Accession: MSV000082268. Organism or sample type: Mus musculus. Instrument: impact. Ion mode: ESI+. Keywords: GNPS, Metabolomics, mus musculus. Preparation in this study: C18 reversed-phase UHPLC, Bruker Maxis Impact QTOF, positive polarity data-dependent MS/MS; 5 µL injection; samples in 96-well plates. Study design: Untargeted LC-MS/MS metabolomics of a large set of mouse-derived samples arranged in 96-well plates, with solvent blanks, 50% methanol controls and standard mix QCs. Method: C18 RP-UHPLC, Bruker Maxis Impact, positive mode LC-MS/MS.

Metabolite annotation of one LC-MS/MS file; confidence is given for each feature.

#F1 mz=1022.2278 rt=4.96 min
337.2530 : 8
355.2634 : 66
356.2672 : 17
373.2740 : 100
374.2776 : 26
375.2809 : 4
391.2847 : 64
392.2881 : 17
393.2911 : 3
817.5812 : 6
Unknown.

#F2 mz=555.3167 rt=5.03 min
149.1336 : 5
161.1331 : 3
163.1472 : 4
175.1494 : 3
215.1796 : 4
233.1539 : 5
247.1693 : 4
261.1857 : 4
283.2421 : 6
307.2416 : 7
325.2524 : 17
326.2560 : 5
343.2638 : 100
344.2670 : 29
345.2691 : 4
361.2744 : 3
[M+H]+ of C29H46O10: CC(CC(=O)O)C1CCC2C3C(O)CC4CC(OC5OC(C(=O)O)C(O)C(O)C5O)CCC4(C)C3CCC12C, or an isomer much like it. Class: Steroids and steroid derivatives.
Annotated peaks: 149.1336: C11H17+; 215.1796: C16H23+; 233.1539: C15H21O2+; 247.1693: C16H23O2+; 283.2421: C21H31+; 325.2524: C23H33O+; 343.2638: C23H35O2+
Candidates for C29H46O10 [M+H]+, with the chance of each: CC(CC(=O)O)C1CCC2C3C(O)CC4CC(OC5OC(C(=O)O)C(O)C(O)C5O)CCC4(C)C3CCC12C 44%; CC(CC(=O)OC1OC(C(=O)O)C(O)C(O)C1O)C1CCC2C3C(O)CC4CC(O)CCC4(C)C3CCC12C 6%; CC(CC(=O)O)C1CCC2C3CCC4CC(OC5OC(C(=O)O)C(O)C(O)C5O)CCC4(C)C3CC(O)C12C (in silico) 5%; none of these 45%

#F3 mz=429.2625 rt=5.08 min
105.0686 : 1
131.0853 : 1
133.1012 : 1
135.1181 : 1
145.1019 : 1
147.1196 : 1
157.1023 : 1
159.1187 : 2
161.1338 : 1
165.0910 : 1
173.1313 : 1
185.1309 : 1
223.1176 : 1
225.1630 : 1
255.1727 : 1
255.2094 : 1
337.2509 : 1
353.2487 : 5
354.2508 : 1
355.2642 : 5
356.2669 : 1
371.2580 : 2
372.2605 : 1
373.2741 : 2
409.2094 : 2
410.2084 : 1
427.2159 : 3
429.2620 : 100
Ion C24H38NaO5+, likely [M+Na]+ of C24H38O5; structure open. Class: Steroids and steroid derivatives.
Annotated peaks: 131.0853: C10H11+; 133.1012: C10H13+; 135.1181: C10H15+; 145.1019: C11H13+; 157.1023: C12H13+; 161.1338: C12H17+; 165.0910: C10H13O2+; 255.1727: C16H24NaO+; 337.2509: C22H34NaO+; 353.2487: C24H33O2+; 355.2642: C24H35O2+; 429.2620: precursor
Candidates for C24H38O5 [M+Na]+, with the chance of each: CC(CCC(=O)O)C1CCC2C3C(=O)C(O)C4CC(O)CCC4(C)C3CCC12C 6%; CC(CCC(=O)O)C1CCC2C3C(=CC(O)C12C)C1(C)CCC(O)CC1CC3O 5%; none of these 89%

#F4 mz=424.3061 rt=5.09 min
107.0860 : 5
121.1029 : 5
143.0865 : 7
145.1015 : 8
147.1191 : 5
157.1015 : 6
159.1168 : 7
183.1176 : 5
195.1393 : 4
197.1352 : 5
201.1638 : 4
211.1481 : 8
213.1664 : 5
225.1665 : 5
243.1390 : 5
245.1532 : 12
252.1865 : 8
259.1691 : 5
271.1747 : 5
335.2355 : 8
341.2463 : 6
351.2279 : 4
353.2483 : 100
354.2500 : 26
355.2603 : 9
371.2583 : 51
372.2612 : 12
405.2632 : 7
The ion is C24H42NO5+. This ion alone may not settle the call.
Annotated peaks: 107.0860: C8H11+; 143.0865: C11H11+; 145.1015: C11H13+; 157.1015: C12H13+; 159.1168: C12H15+; 183.1176: C14H15+; 211.1481: C16H19+; 353.2483: C24H33O2+; 371.2583: C24H35O3+

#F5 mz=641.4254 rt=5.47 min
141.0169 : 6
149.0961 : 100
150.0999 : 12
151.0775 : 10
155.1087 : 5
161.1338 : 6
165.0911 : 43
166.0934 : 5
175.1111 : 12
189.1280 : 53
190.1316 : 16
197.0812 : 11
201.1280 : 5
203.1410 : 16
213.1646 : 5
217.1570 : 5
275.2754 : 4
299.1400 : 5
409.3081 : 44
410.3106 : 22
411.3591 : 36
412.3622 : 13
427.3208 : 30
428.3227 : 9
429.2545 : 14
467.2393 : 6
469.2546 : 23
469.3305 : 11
Unassigned.

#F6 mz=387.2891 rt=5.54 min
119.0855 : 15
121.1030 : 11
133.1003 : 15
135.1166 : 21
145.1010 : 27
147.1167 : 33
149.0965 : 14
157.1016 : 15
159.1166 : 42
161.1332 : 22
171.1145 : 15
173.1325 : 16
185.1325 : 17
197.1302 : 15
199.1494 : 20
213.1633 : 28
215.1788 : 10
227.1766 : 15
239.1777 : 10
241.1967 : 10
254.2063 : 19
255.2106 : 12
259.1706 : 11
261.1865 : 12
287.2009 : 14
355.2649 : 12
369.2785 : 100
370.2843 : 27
The ion is C25H39O3+. Class: Steroids and steroid derivatives.
Annotated peaks: 119.0855: C9H11+; 135.1166: C10H15+; 145.1010: C11H13+; 147.1167: C11H15+; 149.0965: C10H13O+; 157.1016: C12H13+; 159.1166: C12H15+; 161.1332: C12H17+; 173.1325: C13H17+; 185.1325: C14H17+; 199.1494: C15H19+; 241.1967: C18H25+; 255.2106: C19H27+; 259.1706: C17H23O2+; 261.1865: C17H25O2+; 287.2009: C19H27O2+; 355.2649: C24H35O2+; 369.2785: C25H37O2+

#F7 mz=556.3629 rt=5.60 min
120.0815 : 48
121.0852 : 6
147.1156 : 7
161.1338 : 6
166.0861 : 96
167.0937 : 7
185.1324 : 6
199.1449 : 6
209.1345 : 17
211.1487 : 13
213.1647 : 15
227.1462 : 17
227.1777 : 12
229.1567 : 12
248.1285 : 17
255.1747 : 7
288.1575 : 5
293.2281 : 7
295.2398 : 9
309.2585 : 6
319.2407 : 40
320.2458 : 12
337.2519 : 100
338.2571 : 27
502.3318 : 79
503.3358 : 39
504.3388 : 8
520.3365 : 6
Neutral formula C33H49NO6 ([M+H]+); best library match Phe-CA, SMILES CC(CCC(=O)NC(Cc1ccccc1)C(=O)O)C1CCC2C3C(O)CC4CC(O)CCC4(C)C3CC(O)C12C.
Annotated peaks: 161.1338: C12H17+; 166.0861: C9H12NO2+ (piece *NC(Cc1ccccc1)C(=O)O); 185.1324: C14H17+; 211.1487: C16H19+; 213.1647: C16H21+; 248.1285: C14H18NO3+ (piece *C(C)CCC(=O)NC(Cc1ccccc1)C(=O)O); 255.1747: C18H23O+; 293.2281: C22H29+; 309.2585: C23H33+; 502.3318: C33H44NO3+

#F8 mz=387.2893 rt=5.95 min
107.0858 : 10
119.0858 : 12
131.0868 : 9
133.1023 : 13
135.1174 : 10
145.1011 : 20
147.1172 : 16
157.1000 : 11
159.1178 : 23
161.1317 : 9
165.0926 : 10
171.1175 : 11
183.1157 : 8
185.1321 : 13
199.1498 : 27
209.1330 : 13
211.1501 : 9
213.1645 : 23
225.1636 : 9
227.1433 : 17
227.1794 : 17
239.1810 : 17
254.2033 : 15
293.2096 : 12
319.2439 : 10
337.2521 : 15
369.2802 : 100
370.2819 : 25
The ion is C25H39O3+. Class: Steroids and steroid derivatives.
Annotated peaks: 107.0858: C8H11+; 119.0858: C9H11+; 131.0868: C10H11+; 133.1023: C10H13+; 135.1174: C10H15+; 145.1011: C11H13+; 147.1172: C11H15+; 159.1178: C12H15+; 171.1175: C13H15+; 185.1321: C14H17+; 209.1330: C16H17+; 213.1645: C16H21+; 225.1636: C17H21+; 227.1433: C16H19O+; 227.1794: C17H23+; 239.1810: C18H23+; 254.2033: C19H26+•; 319.2439: C24H31+; 337.2521: C24H33O+; 369.2802: C25H37O2+
